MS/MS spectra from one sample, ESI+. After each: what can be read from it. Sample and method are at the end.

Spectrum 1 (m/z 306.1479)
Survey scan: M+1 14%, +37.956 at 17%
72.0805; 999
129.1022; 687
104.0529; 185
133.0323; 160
Likely formula C12H23N3O4S ([M+H]+, ion C12H24N3O4S+). (p = 1.00). Elutes at 6.0 min. Energy setting: 50.
Fragment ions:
  72.0805 C4H10N+
  104.0529 C4H10NS+
  129.1022 C6H13N2O+
  133.0323 C5H9O2S+
Structure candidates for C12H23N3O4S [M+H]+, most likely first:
  Gly-Val-Met, CSCCC(NC(=O)C(NC(=O)CN)C(C)C)C(=O)O: 10%
  something else: 90%

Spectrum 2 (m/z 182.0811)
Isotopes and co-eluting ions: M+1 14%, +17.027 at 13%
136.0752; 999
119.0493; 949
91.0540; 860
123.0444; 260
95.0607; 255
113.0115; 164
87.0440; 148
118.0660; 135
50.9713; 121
C9H11NO3, [M+H]+: Tyrosine or an isomer (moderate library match). NC(Cc1ccc(O)cc1)C(=O)O Alternative with the same formula: 3-Hydroxyphenylalanine (NC(Cc1cccc(O)c1)C(=O)O). Elutes at 6.0 min. Energy setting: 50.
Fragment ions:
  91.0540 C7H7+
  118.0660 C8H8N+
  119.0493 C8H7O+
  123.0444 C7H7O2+
  136.0752 C8H10NO+

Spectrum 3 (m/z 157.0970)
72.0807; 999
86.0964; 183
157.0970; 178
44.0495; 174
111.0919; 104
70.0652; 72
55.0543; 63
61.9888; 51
Likely formula C7H12N2O2 ([M+H]+, ion C7H13N2O2+). (p = 0.91). Elutes at 6.0 min. Energy setting: 50.
Fragment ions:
  44.0495 C2H6N+
  55.0543 C4H7+
  70.0652 C4H8N+
  72.0807 C4H10N+
  86.0964 C5H12N+
  111.0919 C6H11N2+
  157.0970 precursor

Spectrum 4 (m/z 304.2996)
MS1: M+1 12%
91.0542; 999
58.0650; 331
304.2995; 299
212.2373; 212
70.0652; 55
The ion is C21H38N+. (p = 1.00). Elutes at 6.0 min. Energy setting: 50.
Fragment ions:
  58.0650 C3H8N+
  70.0652 C4H8N+
  91.0542 C7H7+
  212.2373 C14H30N+
  304.2995 precursor

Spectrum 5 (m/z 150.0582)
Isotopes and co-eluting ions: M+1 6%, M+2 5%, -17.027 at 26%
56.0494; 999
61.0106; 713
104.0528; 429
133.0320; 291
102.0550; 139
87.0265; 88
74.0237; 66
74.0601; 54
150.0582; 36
Neutral formula C5H11NO2S ([M+H]+); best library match Methionine, SMILES C(N)(CCSC)C(=O)O. Elutes at 6.0 min. Energy setting: 50.
Fragment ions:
  56.0494 C3H6N+
  61.0106 C2H5S+
  74.0237 C2H4NO2+
  74.0601 C3H8NO+
  87.0265 C4H7S+
  102.0550 C4H8NO2+
  104.0528 C4H10NS+
  133.0320 C5H9O2S+
  150.0582 precursor

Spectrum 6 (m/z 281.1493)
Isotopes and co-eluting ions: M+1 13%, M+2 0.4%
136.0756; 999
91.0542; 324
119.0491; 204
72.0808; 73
[M+H]+, C14H20N2O4, CC(C)C(NC(=O)C(N)Cc1ccc(O)cc1)C(=O)O, Tyrosyl-Valine [level 2]. Elutes at 6.0 min. Energy setting: 50.
Fragment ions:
  72.0808 C4H10N+ valine immonium
  91.0542 C7H7+ benzyl/tropylium
  119.0491 C8H7O+
  136.0756 C8H10NO+ tyrosine immonium

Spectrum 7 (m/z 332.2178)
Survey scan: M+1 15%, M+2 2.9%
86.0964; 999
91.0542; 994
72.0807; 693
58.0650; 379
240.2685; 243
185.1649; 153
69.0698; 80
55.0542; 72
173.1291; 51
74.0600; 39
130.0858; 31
Likely formula C15H29N3O5 ([M+H]+, ion C15H30N3O5+). (p = 0.96). Elutes at 6.0 min. Energy setting: 50.
Fragment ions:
  55.0542 C4H7+
  58.0650 C3H8N+
  69.0698 C5H9+
  72.0807 C4H10N+
  86.0964 C5H12N+
  91.0542 C7H7+
  173.1291 C8H17N2O2+
  185.1649 C10H21N2O+
Structure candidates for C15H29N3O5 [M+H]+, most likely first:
  Ile-Thr-Val, CCC(C)C(N)C(=O)NC(C(=O)NC(C(=O)O)C(C)C)C(C)O: 50%
  Leu-Thr-Val, CC(C)CC(N)C(=O)NC(C(=O)NC(C(=O)O)C(C)C)C(C)O: 8%
  something else: 42%

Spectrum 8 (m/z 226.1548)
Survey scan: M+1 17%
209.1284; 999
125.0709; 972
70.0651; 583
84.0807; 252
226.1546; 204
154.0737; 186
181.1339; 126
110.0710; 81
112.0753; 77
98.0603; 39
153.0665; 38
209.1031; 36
Likely formula C11H19N3O2 ([M+H]+, ion C11H20N3O2+). (p = 0.83). Elutes at 6.0 min. Energy setting: 50.
Fragment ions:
  70.0651 C4H8N+
  84.0807 C5H10N+
  110.0710 C5H8N3+
  112.0753 C6H10NO+
  125.0709 C6H9N2O+
  154.0737 C7H10N2O2+•
  181.1339 C10H17N2O+
  209.1284 C11H17N2O2+
  226.1546 precursor
Structure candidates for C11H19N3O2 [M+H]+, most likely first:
  NCCCCC1NC(=O)C2CCCN2C1=O: 30%
  something else: 70%

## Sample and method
Instrument: Thermo Orbitrap Exploris 240
Run type: pooled QC
This injection: material: Bacterial cells
Project: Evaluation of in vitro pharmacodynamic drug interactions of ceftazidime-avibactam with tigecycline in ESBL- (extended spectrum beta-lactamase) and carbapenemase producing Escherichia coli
